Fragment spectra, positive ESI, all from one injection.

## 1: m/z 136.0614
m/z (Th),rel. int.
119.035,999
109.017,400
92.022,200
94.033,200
The ion is C5H6N5+. Likely class: Imidazopyrimidines. (p = 1.00). tR 7.3 min.
Peaks: 119.035 C5H3N4+ loss of NH3

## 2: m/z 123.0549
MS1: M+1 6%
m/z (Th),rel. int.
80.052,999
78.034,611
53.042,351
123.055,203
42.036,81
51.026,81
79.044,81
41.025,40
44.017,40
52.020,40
Nicotinamide, C6H6N2O, [M+H]+, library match (level 2). SMILES NC(=O)c1cccnc1. Compound class: Organoheterocyclic compounds / Pyridines and derivatives. tR 7.3 min.
Peaks: 123.055 C6H7N2O+ (precursor) | 78.034 C5H4N+ loss of CH3NO

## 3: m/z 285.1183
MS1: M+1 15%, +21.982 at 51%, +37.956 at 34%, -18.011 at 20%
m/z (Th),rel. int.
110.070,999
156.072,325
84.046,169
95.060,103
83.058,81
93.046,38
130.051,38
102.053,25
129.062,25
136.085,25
Ion C11H17N4O5+, likely [M+H]+ of C11H16N4O5; structure open. Likely class: Carboxylic acids and derivatives. (p = 0.98). tR 7.2 min.
Peaks: 110.070 C5H8N3+ | 95.060 C5H7N2+ | 84.046 C4H6NO+
Structure candidates for C11H16N4O5 [M+H]+, most likely first: Glutamylhistidine, NC(CCC(=O)O)C(=O)NC(Cc1c[nH]cn1)C(=O)O, p=0.23 | none of these, p=0.77

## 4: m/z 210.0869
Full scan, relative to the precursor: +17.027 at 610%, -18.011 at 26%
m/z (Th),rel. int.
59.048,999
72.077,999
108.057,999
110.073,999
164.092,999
The ion is C9H12N3O3+. Another ion of the same compound would help confirm this. (p = 0.95). tR 6.9 min.
Peaks: 59.048 C3H7O+

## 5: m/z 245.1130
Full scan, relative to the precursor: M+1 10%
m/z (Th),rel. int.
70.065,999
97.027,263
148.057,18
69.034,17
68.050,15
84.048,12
Ion C10H17N2O5+, likely [M+H]+ of C10H16N2O5; structure open. Likely class: Carboxylic acids and derivatives. (p = 0.96). tR 7.2 min.
Peaks: 97.027 C5H5O2+ | 70.065 C4H8N+
Structure candidates for C10H16N2O5 [M+H]+, most likely first: Prolylglutamic acid, O=C(O)CCC(NC(=O)C1CCCN1)C(=O)O, p=0.48 | none of these, p=0.52

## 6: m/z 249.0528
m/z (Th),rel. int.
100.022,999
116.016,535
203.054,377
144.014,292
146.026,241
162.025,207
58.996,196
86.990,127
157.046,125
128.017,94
Ion C8H13N2O5S+, likely [M+H]+ of C8H12N2O5S; structure open. Likely class: Carboxylic acids and derivatives. (p = 0.91). tR 6.3 min.
Peaks: 146.026 C5H8NO2S+ | 128.017 C5H6NOS+ | 116.016 C4H6NOS+ | 100.022 C4H6NS+ | 86.990 C3H3OS+
Structure candidates for C8H12N2O5S [M+H]+, most likely first: CC1(C(=O)O)NC(C(=O)NCC(=O)O)CS1 (in silico), p=0.17 | O=C(O)CNC(=O)C1CSCC(C(=O)O)N1 (in silico), p=0.03 | none of these, p=0.80

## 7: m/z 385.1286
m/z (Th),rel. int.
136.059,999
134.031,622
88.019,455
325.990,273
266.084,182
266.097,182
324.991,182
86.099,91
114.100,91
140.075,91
S-adenosylhomocysteine, Nc1ncnc2c1ncn2C1OC(CSCCC(N)C(=O)O)C(O)C1O or a close isomer (C14H20N6O5S, [M+H]+). Likely class: 5'-deoxyribonucleosides. (p = 0.99). tR 6.3 min.
Peaks: 266.097 C12H16N3O2S+
Structure candidates for C14H20N6O5S [M+H]+, most likely first: S-adenosylhomocysteine, Nc1ncnc2c1ncn2C1OC(CSCCC(N)C(=O)O)C(O)C1O, p=0.42 | none of these, p=0.58

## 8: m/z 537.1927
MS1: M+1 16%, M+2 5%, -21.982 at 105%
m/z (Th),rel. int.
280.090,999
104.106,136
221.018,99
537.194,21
The ion is C16H40N2NaO12P2+. Likely class: Glycerophospholipids. (p = 0.97). tR 6.3 min.
Peaks: 537.194 C16H40N2NaO12P2+ (precursor) | 280.090 C8H20NNaO6P+ | 104.106 C5H14NO+

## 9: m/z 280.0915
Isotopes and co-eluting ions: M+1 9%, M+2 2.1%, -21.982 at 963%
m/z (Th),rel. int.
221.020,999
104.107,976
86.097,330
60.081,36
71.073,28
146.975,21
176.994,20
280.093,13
[M+Na]+, C8H20NO6P, C[N+](C)(C)CCOP(=O)([O-])OCC(O)CO, Glycero-3-phosphocholine [level 2]. Belongs to Lipids and lipid-like molecules > Glycerophospholipids. Co-elutes with scan 8, which gives this ion as a fragment: possibly formed in the source. tR 6.3 min.
Peaks: 280.093 C8H20NNaO6P+ (precursor) | 221.020 C5H11NaO6P+ loss of C3H9N | 104.107 C5H14NO+ choline | 86.097 C5H12N+ | 60.081 C3H10N+ protonated trimethylamine

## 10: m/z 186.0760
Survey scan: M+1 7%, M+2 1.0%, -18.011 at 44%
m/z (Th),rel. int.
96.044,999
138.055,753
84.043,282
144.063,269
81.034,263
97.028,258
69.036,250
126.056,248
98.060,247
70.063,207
The ion is C8H12NO4+. (p = 1.00). tR 7.3 min.
Peaks: 138.055 C7H8NO2+ loss of CH4O2 | 98.060 C5H8NO+ loss of C3H4O3 | 97.028 C5H5O2+ loss of C3H7NO2 | 96.044 C5H6NO+ loss of C3H6O3 | 84.043 C4H6NO+ | 81.034 C5H5O+

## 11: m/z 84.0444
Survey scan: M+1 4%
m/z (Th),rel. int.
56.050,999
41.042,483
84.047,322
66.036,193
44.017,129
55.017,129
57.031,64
The ion is C4H6NO+. Possibly formed in the source. (p = 0.95). tR 6.6 min.
Peaks: 56.050 C3H6N+ loss of CO | 55.017 C3H3O+ loss of CH3N

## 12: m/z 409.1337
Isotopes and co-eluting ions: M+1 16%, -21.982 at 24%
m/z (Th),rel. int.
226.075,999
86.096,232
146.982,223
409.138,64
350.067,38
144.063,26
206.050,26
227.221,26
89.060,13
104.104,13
The ion is C13H27N2NaO9P+. Another ion of the same compound would help confirm this. (p = 0.96). tR 6.8 min.
Peaks: 409.138 C13H27N2NaO9P+ (precursor) | 146.982 C2H5NaO4P+ | 86.096 C5H12N+

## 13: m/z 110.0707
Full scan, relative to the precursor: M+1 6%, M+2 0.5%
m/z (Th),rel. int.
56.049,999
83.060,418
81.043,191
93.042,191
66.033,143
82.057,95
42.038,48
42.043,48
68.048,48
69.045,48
The ion is C5H8N3+. Possibly formed in the source. (p = 1.00). tR 6.3 min.
Peaks: 83.060 C4H7N2+ loss of HCN | 69.045 C3H5N2+ loss of C2H3N | 66.033 C4H4N+ loss of CH4N2 | 56.049 C3H6N+ loss of C2H2N2

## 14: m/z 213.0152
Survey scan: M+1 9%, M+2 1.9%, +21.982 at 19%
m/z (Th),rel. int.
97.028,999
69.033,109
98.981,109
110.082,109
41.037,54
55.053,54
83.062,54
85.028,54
The ion is C5H10O7P+. (p = 0.99). tR 7.2 min.
Peaks: 97.028 C5H5O2+ | 85.028 C4H5O2+ | 69.033 C4H5O+ | 55.053 C4H7+ | 41.037 C3H5+
Structure candidates for C5H11O8P [M+H-H2O]+, most likely first: Ribulose 5-phosphate, O=C(CO)C(O)C(O)COP(=O)(O)O, p=0.30 | Ribose 5-phosphate, O=P(O)(O)OCC1OC(O)C(O)C1O, p=0.25 | none of these, p=0.45

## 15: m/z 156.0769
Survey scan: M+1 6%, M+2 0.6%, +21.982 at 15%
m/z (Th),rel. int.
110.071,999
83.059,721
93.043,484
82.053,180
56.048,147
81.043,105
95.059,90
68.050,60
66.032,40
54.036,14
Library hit: histidine; C6H9N3O2; [M+H]+; NC(Cc1cnc[nH]1)C(=O)O. Belongs to Organic acids and derivatives / Carboxylic acids and derivatives. tR 6.4 min.
Peaks: 110.071 C5H8N3+ histidine immonium | 95.059 C5H7N2+ loss of CH3NO2 | 93.043 C5H5N2+ loss of CH5NO2 | 83.059 C4H7N2+ loss of C2H3NO2 | 68.050 C4H6N+ loss of C2H4N2O2

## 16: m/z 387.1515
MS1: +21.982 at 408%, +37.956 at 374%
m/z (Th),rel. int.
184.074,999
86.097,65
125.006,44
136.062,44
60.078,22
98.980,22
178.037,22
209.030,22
The ion is C13H28N2O9P+. (p = 0.98). tR 6.8 min.
Peaks: 86.097 C5H12N+
Structure candidates for C13H27N2O9P [M+H]+, most likely first: CC(=O)NC1C(OP(=O)([O-])OCC[N+](C)(C)C)OC(CO)C(O)C1O (in silico), p=0.11 | none of these, p=0.89

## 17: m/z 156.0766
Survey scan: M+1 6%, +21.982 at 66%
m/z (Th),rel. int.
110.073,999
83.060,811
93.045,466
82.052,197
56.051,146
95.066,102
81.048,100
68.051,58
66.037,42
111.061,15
histidine, C6H9N3O2, [M+H]+, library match (level 2). SMILES NC(Cc1cnc[nH]1)C(=O)O. Class: Organic acids and derivatives > Carboxylic acids and derivatives. tR 6.4 min.
Peaks: 93.045 C5H5N2+ loss of CH5NO2 | 83.060 C4H7N2+ loss of C2H3NO2 | 56.051 C3H6N+

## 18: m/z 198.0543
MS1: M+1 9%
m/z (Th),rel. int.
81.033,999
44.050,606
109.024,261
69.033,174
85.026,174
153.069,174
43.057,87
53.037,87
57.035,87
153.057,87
Formula only (level 4): ion C12H8NO2+; adduct uncertain. tR 6.4 min.

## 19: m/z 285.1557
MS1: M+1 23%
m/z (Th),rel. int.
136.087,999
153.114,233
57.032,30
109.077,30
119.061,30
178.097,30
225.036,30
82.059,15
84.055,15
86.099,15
The ion is C12H21N4O4+. Another ion of the same compound would help confirm this. (p = 0.93). tR 6.3 min.
Peaks: 136.087 C7H10N3+

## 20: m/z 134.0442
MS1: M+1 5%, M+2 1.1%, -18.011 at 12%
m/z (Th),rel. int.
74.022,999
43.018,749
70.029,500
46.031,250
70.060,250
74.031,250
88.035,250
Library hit: Aspartic acid; C4H7NO4; [M+H]+; NC(CC(=O)O)C(=O)O. Class: Organic acids and derivatives / Carboxylic acids and derivatives. tR 6.7 min.
Peaks: 70.029 C3H4NO+ loss of CH2O2 + H2O | 43.018 C2H3O+ loss of C2H5NO3

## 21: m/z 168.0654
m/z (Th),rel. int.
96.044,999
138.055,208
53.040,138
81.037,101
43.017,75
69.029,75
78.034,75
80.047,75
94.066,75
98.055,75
The ion is C8H10NO3+. (p = 0.99). tR 7.3 min.
Peaks: 138.055 C7H8NO2+ loss of CH2O | 96.044 C5H6NO+ loss of C3H4O2 | 94.066 C6H8N+ loss of C2H2O3 | 78.034 C5H4N+ loss of C3H6O3 | 43.017 C2H3O+

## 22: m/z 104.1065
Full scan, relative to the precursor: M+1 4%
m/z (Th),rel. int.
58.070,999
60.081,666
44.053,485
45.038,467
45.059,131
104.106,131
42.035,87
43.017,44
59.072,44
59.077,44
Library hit: Choline; C5H14NO; [M]+; C[N+](C)(C)CCO. Compound class: Organic nitrogen compounds > Organonitrogen compounds. tR 6.2 min.
Peaks: 104.106 C5H14NO+ (precursor) | 60.081 C3H10N+ protonated trimethylamine | 43.017 C2H3O+ loss of C3H11N | 42.035 C2H4N+ loss of C3H10O

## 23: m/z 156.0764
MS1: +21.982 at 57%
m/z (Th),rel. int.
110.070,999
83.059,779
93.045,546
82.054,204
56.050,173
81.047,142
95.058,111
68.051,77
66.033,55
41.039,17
Putatively histidine (C6H9N3O2, [M+H]+): c1(CC(N)C(=O)O)cnc[nH]1. (Organic acids and derivatives / Carboxylic acids and derivatives). tR 6.4 min.
Peaks: 110.070 C5H8N3+ histidine immonium | 93.045 C5H5N2+ loss of CH5NO2 | 83.059 C4H7N2+ loss of C2H3NO2 | 66.033 C4H4N+ loss of C2H6N2O2 | 56.050 C3H6N+

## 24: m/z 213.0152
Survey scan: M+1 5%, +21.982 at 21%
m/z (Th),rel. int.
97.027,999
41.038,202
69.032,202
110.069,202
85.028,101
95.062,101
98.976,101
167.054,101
The ion is C5H10O7P+. (p = 0.99). tR 7.1 min.
Peaks: 97.027 C5H5O2+ | 85.028 C4H5O2+ | 69.032 C4H5O+ | 41.038 C3H5+
Structure candidates for C5H11O8P [M+H-H2O]+, most likely first: Ribulose 5-phosphate, O=C(CO)C(O)C(O)COP(=O)(O)O, p=0.30 | Ribose 5-phosphate, O=P(O)(O)OCC1OC(O)C(O)C1O, p=0.25 | none of these, p=0.45

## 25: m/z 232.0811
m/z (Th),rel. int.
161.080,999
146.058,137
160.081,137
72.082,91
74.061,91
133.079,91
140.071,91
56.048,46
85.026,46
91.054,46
The ion is C9H14NO6+. Another ion of the same compound would help confirm this. (p = 0.98). tR 7.0 min.
Peaks: 161.080 C7H13O4+ loss of C2HNO2 | 140.071 C7H10NO2+ loss of C2H4O4 | 91.054 C7H7+ | 72.082 C4H10N+

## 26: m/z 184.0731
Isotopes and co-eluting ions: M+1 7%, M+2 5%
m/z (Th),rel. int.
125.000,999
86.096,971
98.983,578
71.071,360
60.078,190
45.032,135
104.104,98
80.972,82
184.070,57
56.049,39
The ion is C5H15NO4P+. (p = 1.00). tR 7.3 min.
Peaks: 125.000 C2H6O4P+ loss of C3H9N | 98.983 H4O4P+ loss of C5H11N | 86.096 C5H12N+ loss of H3PO4 | 80.972 H2O3P+ | 45.032 C2H5O+

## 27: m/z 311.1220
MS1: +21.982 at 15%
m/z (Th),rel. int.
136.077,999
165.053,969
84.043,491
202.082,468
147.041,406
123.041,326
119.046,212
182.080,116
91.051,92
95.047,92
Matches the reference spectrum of Glutamyltyrosine. Formula C14H18N2O6, ion [M+H]+, structure NC(CCC(=O)NC(Cc1ccc(O)cc1)C(=O)O)C(=O)O. Belongs to Carboxylic acids and derivatives. tR 6.3 min.
Peaks: 182.080 C9H12NO3+ | 165.053 C9H9O3+ | 123.041 C2H7N2O4+ | 119.046 C3H7N2O3+ | 91.051 C2H7N2O2+ | 84.043 C4H6NO+

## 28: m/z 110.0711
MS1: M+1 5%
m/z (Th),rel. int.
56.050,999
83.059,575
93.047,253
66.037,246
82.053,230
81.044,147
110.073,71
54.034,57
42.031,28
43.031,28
The ion is C5H8N3+. (p = 1.00). tR 6.4 min.
Peaks: 83.059 C4H7N2+ loss of HCN | 81.044 C4H5N2+ loss of CH3N | 56.050 C3H6N+ loss of C2H2N2 | 54.034 C3H4N+ loss of C2H4N2

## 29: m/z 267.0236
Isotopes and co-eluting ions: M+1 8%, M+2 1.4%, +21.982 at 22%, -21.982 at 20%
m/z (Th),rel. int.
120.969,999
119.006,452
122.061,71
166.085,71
The ion is C6H13NaO8P+. Another ion of the same compound would help confirm this. (p = 0.94). tR 7.2 min.
Peaks: 120.969 C2H2O4P+

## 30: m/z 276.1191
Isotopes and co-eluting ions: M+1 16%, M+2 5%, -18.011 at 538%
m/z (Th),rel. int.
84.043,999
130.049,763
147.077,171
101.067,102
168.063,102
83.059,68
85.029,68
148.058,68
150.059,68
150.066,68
The ion is C10H18N3O6+. Likely class: Carboxylic acids and derivatives. (p = 1.00). tR 7.3 min.
Peaks: 150.066 C7H8N3O+ | 147.077 C5H11N2O3+ | 130.049 C5H8NO3+ | 85.029 C4H5O2+ | 84.043 C4H6NO+ | 83.059 C4H7N2+

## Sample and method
Source: Homo sapiens
Acquired on: ABI Sciex 6600 TripleTOF
Run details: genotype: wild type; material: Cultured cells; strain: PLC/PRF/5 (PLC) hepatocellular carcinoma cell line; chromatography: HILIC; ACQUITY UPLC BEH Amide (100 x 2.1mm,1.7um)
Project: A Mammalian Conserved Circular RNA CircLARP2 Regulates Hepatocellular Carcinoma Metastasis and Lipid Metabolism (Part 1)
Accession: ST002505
